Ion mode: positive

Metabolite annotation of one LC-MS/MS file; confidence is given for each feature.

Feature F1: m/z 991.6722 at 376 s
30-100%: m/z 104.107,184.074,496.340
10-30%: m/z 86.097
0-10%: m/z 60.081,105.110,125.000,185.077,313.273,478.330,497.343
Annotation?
The ion is C48H101N2O14P2+. Class: Glycerophospholipids.
Peak formulas, by exact mass: 496.340 = C24H51NO7P+; 184.074 = C5H15NO4P+; 125.000 = C2H6O4P+; 104.107 = C5H14NO+; 86.097 = C5H12N+; 60.081 = C3H10N+

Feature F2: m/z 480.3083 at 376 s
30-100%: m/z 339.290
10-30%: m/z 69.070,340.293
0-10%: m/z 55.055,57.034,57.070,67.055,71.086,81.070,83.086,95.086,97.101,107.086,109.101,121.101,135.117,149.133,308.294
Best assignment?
Fragments are those of a lysophosphatidylethanolamine. Mass fits LPE 18:1, C23H46NO7P, as [M+H]+. Double-bond position and branching are not determined.
Peak formulas, by exact mass: 339.290 = C21H39O3+; 308.294 = C20H38NO+; 135.117 = C10H15+; 121.101 = C9H13+; 109.101 = C8H13+; 97.101 = C7H13+; 95.086 = C7H11+; 83.086 = C6H11+; 81.070 = C6H9+; 69.070 = C5H9+; 67.055 = C5H7+; 57.070 = C4H9+; 57.034 = C3H5O+

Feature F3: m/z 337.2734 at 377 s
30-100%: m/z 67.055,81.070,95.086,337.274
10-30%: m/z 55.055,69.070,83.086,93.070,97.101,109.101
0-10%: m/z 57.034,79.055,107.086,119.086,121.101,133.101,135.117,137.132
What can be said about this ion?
The ion is C21H37O3+.
Peak formulas, by exact mass: 337.274 = precursor; 137.132 = C10H17+; 135.117 = C10H15+; 133.101 = C10H13+; 121.101 = C9H13+; 119.086 = C9H11+; 109.101 = C8H13+; 107.086 = C8H11+; 97.101 = C7H13+; 95.086 = C7H11+; 93.070 = C7H9+; 83.086 = C6H11+; 81.070 = C6H9+; 79.055 = C6H7+; 69.070 = C5H9+; 67.055 = C5H7+; 57.034 = C3H5O+; 55.055 = C4H7+

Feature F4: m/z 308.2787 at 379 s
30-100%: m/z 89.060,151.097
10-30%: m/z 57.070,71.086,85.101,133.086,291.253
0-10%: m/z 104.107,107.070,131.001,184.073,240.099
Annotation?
C16H38NO4+; most likely C16H34O4 as [M+NH4]+. No structure assigned.
Ranked candidates for C16H34O4 [M+NH4]+: 2-[2-(2-decoxyethoxy)ethoxy]ethanol, CCCCCCCCCCOCCOCCOCCO (49%); 2-[2-[2-(8-methylnonoxy)ethoxy]ethoxy]ethanol, CC(C)CCCCCCCOCCOCCOCCO (14%); 2-[2-[2-(3-methylnonoxy)ethoxy]ethoxy]ethanol, CCCCCCC(C)CCOCCOCCOCCO (6%); 2-[2-[2-(7-methylnonoxy)ethoxy]ethoxy]ethanol, CCC(C)CCCCCCOCCOCCOCCO (4%); not listed (27%)
Peak formulas, by exact mass: 291.253 = C16H35O4+ (loss of NH3); 151.097 = C6H15O4+; 107.070 = C4H11O3+; 85.101 = C6H13+; 71.086 = C5H11+; 57.070 = C4H9+

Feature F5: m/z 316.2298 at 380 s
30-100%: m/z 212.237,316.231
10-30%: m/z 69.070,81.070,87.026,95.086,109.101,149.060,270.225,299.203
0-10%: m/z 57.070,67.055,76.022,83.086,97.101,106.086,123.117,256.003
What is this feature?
C17H34NO2S+; most likely C17H33NO2S as [M+H]+. No structure assigned.
Ranked candidates for C17H33NO2S [M+H]+: 2-tridecyl-1,3-thiazolidine-4-carboxylic acid, CCCCCCCCCCCCCC1NC(C(=O)O)CS1 (42%); not listed (58%)
Peak formulas, by exact mass: 316.231 = precursor; 299.203 = C17H31O2S+ (loss of NH3); 270.225 = C16H32NS+ (loss of CH2O2); 212.237 = C14H30N+; 123.117 = C9H15+; 109.101 = C8H13+; 106.086 = C4H12NO2+; 97.101 = C7H13+; 95.086 = C7H11+; 87.026 = C4H7S+; 83.086 = C6H11+; 81.070 = C6H9+; 76.022 = C2H6NS+; 69.070 = C5H9+; 67.055 = C5H7+; 57.070 = C4H9+

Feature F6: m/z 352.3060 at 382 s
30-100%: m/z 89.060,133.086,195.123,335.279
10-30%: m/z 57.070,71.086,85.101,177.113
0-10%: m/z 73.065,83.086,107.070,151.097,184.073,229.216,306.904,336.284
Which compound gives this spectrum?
C18H42NO5+; most likely C18H38O5 as [M+NH4]+. No structure assigned. Class: Organooxygen compounds.
Ranked candidates for C18H38O5 [M+NH4]+: 2-[2-[2-(2-decoxyethoxy)ethoxy]ethoxy]ethanol, CCCCCCCCCCOCCOCCOCCOCCO (37%); 2-[2-[2-[2-(8-methylnonoxy)ethoxy]ethoxy]ethoxy]ethanol, CC(C)CCCCCCCOCCOCCOCCOCCO (5%); not listed (58%)
Peak formulas, by exact mass: 335.279 = C18H39O5+ (loss of NH3); 195.123 = C8H19O5+; 107.070 = C4H11O3+; 85.101 = C6H13+; 71.086 = C5H11+; 57.070 = C4H9+

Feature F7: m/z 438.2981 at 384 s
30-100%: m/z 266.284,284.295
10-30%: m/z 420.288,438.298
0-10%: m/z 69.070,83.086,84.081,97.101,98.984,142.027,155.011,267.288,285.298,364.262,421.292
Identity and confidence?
C21H44NO6P, seen as [M+H]+: LPE O-16:1.
Peak formulas, by exact mass: 438.298 = precursor; 420.288 = C21H43NO5P+ (loss of H2O); 364.262 = C18H39NO4P+ (loss of C3H6O2); 284.295 = C18H38NO+; 266.284 = C18H36N+; 155.011 = C3H8O5P+; 142.027 = C2H9NO4P+; 98.984 = H4O4P+; 97.101 = C7H13+; 84.081 = C5H10N+; 83.086 = C6H11+

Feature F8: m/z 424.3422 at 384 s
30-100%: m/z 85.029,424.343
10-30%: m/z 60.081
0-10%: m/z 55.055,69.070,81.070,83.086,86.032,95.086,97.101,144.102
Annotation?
The ion is C25H46NO4+. Class: Fatty Acyls.
Peak formulas, by exact mass: 424.343 = precursor; 144.102 = C7H14NO2+; 85.029 = C4H5O2+; 83.086 = C6H11+; 69.070 = C5H9+; 60.081 = C3H10N+

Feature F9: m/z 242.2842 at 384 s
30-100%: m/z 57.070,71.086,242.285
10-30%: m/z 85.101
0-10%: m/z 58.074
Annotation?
The ion is C16H36N+. Class: Organonitrogen compounds.
Peak formulas, by exact mass: 242.285 = precursor; 85.101 = C6H13+; 71.086 = C5H11+; 57.070 = C4H9+

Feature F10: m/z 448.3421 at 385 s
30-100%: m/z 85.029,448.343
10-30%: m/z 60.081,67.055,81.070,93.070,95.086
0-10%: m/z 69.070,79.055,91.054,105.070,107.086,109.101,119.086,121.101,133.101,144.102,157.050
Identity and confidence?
[M+H]+ of CAR 20:4, C27H45NO4; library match, given at the level the spectrum supports. Compound class: acylcarnitine.
Peak formulas, by exact mass: 448.343 = precursor; 157.050 = C7H9O4+; 144.102 = C7H14NO2+; 133.101 = C10H13+; 121.101 = C9H13+; 119.086 = C9H11+; 109.101 = C8H13+; 107.086 = C8H11+; 105.070 = C8H9+; 95.086 = C7H11+; 93.070 = C7H9+; 91.054 = C7H7+; 85.029 = C4H5O2+; 81.070 = C6H9+; 79.055 = C6H7+; 69.070 = C5H9+; 67.055 = C5H7+; 60.081 = C3H10N+

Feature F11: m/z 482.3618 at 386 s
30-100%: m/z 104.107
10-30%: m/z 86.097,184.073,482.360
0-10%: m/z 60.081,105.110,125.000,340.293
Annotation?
Lipid LPC O-16:0 (C24H52NO6P, [M+H]+), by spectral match. Branching and the place of the chain on the backbone are not determined.
Peak formulas, by exact mass: 482.360 = precursor; 184.073 = C5H15NO4P+; 125.000 = C2H6O4P+; 104.107 = C5H14NO+; 86.097 = C5H12N+; 60.081 = C3H10N+

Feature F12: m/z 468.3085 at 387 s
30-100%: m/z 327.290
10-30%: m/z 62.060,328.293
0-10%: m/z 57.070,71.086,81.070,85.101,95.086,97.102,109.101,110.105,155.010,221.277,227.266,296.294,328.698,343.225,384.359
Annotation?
Lipid: LPE 17:0 (C22H46NO7P, [M+H]+). Branching and the place of the chain on the backbone are not determined.
Peak formulas, by exact mass: 343.225 = C15H36O6P+; 327.290 = C20H39O3+; 296.294 = C19H38NO+; 155.010 = C3H8O5P+; 85.101 = C6H13+; 62.060 = C2H8NO+

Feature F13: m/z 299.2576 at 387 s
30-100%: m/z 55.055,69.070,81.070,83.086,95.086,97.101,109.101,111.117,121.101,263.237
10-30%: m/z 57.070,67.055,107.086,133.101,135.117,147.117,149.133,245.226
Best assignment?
The ion is C18H35O3+.
Peak formulas, by exact mass: 263.237 = C18H31O+ (loss of 2 H2O); 245.226 = C18H29+ (loss of 3 H2O); 149.133 = C11H17+; 147.117 = C11H15+; 135.117 = C10H15+; 133.101 = C10H13+; 121.101 = C9H13+; 111.117 = C8H15+; 109.101 = C8H13+; 107.086 = C8H11+; 97.101 = C7H13+; 95.086 = C7H11+; 83.086 = C6H11+; 81.070 = C6H9+; 69.070 = C5H9+; 67.055 = C5H7+; 57.070 = C4H9+; 55.055 = C4H7+

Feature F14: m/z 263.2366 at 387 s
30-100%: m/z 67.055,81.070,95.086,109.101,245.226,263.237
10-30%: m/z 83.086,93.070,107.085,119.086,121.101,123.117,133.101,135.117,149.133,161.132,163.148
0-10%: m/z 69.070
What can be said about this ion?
The ion is C18H31O+. Class: Fatty Acyls.
Peak formulas, by exact mass: 263.237 = precursor; 245.226 = C18H29+ (loss of H2O); 163.148 = C12H19+; 161.132 = C12H17+; 149.133 = C11H17+; 135.117 = C10H15+; 133.101 = C10H13+; 123.117 = C9H15+; 121.101 = C9H13+; 119.086 = C9H11+; 109.101 = C8H13+; 107.085 = C8H11+; 95.086 = C7H11+; 93.070 = C7H9+; 83.086 = C6H11+; 81.070 = C6H9+; 69.070 = C5H9+; 67.055 = C5H7+

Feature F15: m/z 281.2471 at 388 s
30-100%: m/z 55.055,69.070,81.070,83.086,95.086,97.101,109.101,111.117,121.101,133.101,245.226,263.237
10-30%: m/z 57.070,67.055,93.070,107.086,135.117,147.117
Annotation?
The ion is C18H33O2+. Class: Fatty Acyls.
Peak formulas, by exact mass: 263.237 = C18H31O+ (loss of H2O); 245.226 = C18H29+ (loss of 2 H2O); 147.117 = C11H15+; 135.117 = C10H15+; 133.101 = C10H13+; 121.101 = C9H13+; 111.117 = C8H15+; 109.101 = C8H13+; 107.086 = C8H11+; 97.101 = C7H13+; 95.086 = C7H11+; 93.070 = C7H9+; 83.086 = C6H11+; 81.070 = C6H9+; 69.070 = C5H9+; 67.055 = C5H7+; 57.070 = C4H9+; 55.055 = C4H7+

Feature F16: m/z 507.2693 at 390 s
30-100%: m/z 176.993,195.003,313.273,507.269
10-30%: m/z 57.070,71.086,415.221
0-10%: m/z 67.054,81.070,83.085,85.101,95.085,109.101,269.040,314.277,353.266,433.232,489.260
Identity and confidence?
Lipid LPG 16:0 (C22H45O9P, [M+Na]+); chains and positions are not fixed.
Peak formulas, by exact mass: 507.269 = precursor; 489.260 = C22H43NaO8P+ (loss of H2O); 415.221 = C19H37NaO6P+ (loss of C3H8O3); 313.273 = C19H37O3+; 195.003 = C3H9NaO6P+; 176.993 = C3H7NaO5P+; 95.085 = C7H11+; 85.101 = C6H13+; 71.086 = C5H11+; 57.070 = C4H9+

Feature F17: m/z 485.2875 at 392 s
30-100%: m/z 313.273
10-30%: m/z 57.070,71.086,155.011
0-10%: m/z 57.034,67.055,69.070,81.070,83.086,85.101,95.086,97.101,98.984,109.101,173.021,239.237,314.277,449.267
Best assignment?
Tentative: LPG 16:0 (C22H45O9P, [M+H]+).
Peak formulas, by exact mass: 449.267 = C22H42O7P+ (loss of 2 H2O); 313.273 = C19H37O3+; 239.237 = C16H31O+; 173.021 = C3H10O6P+; 155.011 = C3H8O5P+; 109.101 = C8H13+

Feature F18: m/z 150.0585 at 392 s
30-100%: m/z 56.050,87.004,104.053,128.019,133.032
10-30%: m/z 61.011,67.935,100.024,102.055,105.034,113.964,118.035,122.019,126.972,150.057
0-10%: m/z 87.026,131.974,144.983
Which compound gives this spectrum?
Methionine, CSCCC(N)C(=O)O; C5H11NO2S, [M+H]+. No standard was run.
Ranked candidates for C5H11NO2S [M+H]+: Methionine, CSCCC(N)C(=O)O (97%); not listed (3%)
Peak formulas, by exact mass: 150.057 = precursor; 133.032 = C5H9O2S+ (loss of NH3); 104.053 = C4H10NS+ (loss of CH2O2); 102.055 = C4H8NO2+ (loss of CH4S); 87.026 = C4H7S+ (loss of CH5NO2); 61.011 = C2H5S+ (loss of C3H7NO2); 56.050 = C3H6N+ (loss of C2H6O2S)

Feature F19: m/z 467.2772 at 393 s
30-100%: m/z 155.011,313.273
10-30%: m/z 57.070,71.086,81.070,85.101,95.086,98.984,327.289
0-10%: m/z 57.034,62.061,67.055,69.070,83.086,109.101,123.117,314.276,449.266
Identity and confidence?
Tentative composition C22H44O8P+.
Peak formulas, by exact mass: 449.266 = C22H42O7P+ (loss of H2O); 327.289 = C20H39O3+; 313.273 = C19H37O3+; 155.011 = C3H8O5P+; 123.117 = C9H15+; 109.101 = C8H13+; 98.984 = H4O4P+; 95.086 = C7H11+; 85.101 = C6H13+; 83.086 = C6H11+; 81.070 = C6H9+; 71.086 = C5H11+; 69.070 = C5H9+; 67.055 = C5H7+; 57.070 = C4H9+; 57.034 = C3H5O+

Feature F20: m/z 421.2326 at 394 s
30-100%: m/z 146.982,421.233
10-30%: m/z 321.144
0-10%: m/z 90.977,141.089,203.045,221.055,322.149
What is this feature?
C18H39NaO7P+; most likely C18H39O7P as [M+Na]+. No structure assigned. Class: Organic phosphoric acids and derivatives.
Ranked candidates for C18H39O7P [M+Na]+: Tri(butoxyethyl)phosphate, CCCCOCCOP(=O)(OCCOCCCC)OCCOCCCC (17%); not listed (83%)
Peak formulas, by exact mass: 421.233 = precursor; 321.144 = C12H27NaO6P+; 221.055 = C6H15NaO5P+; 203.045 = C6H13NaO4P+; 146.982 = C2H5NaO4P+; 141.089 = C6H14NaO2+

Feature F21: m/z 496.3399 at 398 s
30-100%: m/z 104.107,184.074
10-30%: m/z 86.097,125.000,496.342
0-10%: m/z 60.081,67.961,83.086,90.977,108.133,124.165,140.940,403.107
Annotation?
Fragments are those of a lysophosphatidylcholine. Mass fits LPC 16:0, C24H50NO7P, as [M+H]+.
Peak formulas, by exact mass: 496.342 = precursor; 184.074 = C5H15NO4P+; 125.000 = C2H6O4P+; 104.107 = C5H14NO+; 86.097 = C5H12N+

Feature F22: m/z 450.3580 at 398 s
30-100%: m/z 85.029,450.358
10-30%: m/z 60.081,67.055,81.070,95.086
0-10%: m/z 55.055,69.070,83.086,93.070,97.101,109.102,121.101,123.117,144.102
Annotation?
The ion is C27H48NO4+. Class: Fatty Acyls.
Peak formulas, by exact mass: 450.358 = precursor; 144.102 = C7H14NO2+; 109.102 = C8H13+; 95.086 = C7H11+; 85.029 = C4H5O2+; 81.070 = C6H9+; 69.070 = C5H9+; 67.055 = C5H7+; 60.081 = C3H10N+

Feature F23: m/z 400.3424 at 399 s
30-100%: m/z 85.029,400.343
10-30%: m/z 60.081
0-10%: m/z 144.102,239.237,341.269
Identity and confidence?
The ion is C23H46NO4+. Class: Fatty Acyls.
Peak formulas, by exact mass: 400.343 = precursor; 341.269 = C20H37O4+ (loss of C3H9N); 85.029 = C4H5O2+; 60.081 = C3H10N+

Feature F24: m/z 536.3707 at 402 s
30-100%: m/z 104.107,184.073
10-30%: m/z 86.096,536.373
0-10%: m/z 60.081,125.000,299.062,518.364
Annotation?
LPC 19:1, C27H54NO7P, [M+H]+; lysophosphatidylcholine by its class-specific fragments. The chain is known only by its carbons and double bonds.
Peak formulas, by exact mass: 536.373 = precursor; 518.364 = C27H53NO6P+ (loss of H2O); 184.073 = C5H15NO4P+; 125.000 = C2H6O4P+; 104.107 = C5H14NO+; 86.096 = C5H12N+

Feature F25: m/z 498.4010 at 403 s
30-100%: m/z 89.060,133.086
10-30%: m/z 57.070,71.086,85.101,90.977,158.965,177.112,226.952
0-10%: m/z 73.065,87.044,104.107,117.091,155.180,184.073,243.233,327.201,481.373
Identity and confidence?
C25H56NO8+; most likely C25H52O8 as [M+NH4]+. No structure assigned. Class: Organooxygen compounds.
Ranked candidates for C25H52O8 [M+NH4]+: CCCCCCCCCCCOCCOCCOCCOCCOCCOCCOCCO (59%); not listed (41%)
Peak formulas, by exact mass: 327.201 = C14H31O8+; 177.112 = C8H17O4+; 133.086 = C6H13O3+; 89.060 = C4H9O2+; 85.101 = C6H13+; 73.065 = C4H9O+; 71.086 = C5H11+; 57.070 = C4H9+

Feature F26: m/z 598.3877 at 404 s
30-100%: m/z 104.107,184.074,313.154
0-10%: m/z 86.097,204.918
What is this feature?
Fragments are those of a lysophosphatidylcholine. Mass fits LPC 24:5, C32H56NO7P, as [M+H]+. The chain is known only by its carbons and double bonds.
Peak formulas, by exact mass: 184.074 = C5H15NO4P+; 104.107 = C5H14NO+; 86.097 = C5H12N+

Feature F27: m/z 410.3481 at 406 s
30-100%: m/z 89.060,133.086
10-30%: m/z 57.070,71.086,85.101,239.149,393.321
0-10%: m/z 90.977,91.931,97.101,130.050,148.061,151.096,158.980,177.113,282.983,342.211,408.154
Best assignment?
C21H48NO6+; most likely C21H44O6 as [M+NH4]+. No structure assigned. Class: Organooxygen compounds.
Ranked candidates for C21H44O6 [M+NH4]+: 2-[2-[2-[2-(2-undecoxyethoxy)ethoxy]ethoxy]ethoxy]ethanol, CCCCCCCCCCCOCCOCCOCCOCCOCCO (56%); CC(C)CCCCCCCCOCCOCCOCCOCCOCCO (6%); CCCCCCCC(C)CCOCCOCCOCCOCCOCCO (5%); CCC(C)CCCCCCCOCCOCCOCCOCCOCCO (5%); not listed (28%)
Peak formulas, by exact mass: 393.321 = C21H45O6+ (loss of NH3); 239.149 = C10H23O6+; 151.096 = C6H15O4+; 85.101 = C6H13+; 71.086 = C5H11+; 57.070 = C4H9+

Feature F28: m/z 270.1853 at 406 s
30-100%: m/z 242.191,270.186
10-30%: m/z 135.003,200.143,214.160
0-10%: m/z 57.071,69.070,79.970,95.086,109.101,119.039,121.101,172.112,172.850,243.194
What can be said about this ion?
C18H24NO+; most likely C18H23NO as [M+H]+. No structure assigned.
Peak formulas, by exact mass: 270.186 = precursor; 242.191 = C17H24N+ (loss of CO); 214.160 = C15H20N+ (loss of C3H4O); 200.143 = C14H18N+ (loss of C4H6O); 172.112 = C12H14N+ (loss of C6H10O); 109.101 = C8H13+; 69.070 = C5H9+

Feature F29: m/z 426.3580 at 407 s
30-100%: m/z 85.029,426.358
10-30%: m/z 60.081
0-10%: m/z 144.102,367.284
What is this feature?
The ion is C25H48NO4+.
Peak formulas, by exact mass: 426.358 = precursor; 85.029 = C4H5O2+; 60.081 = C3H10N+
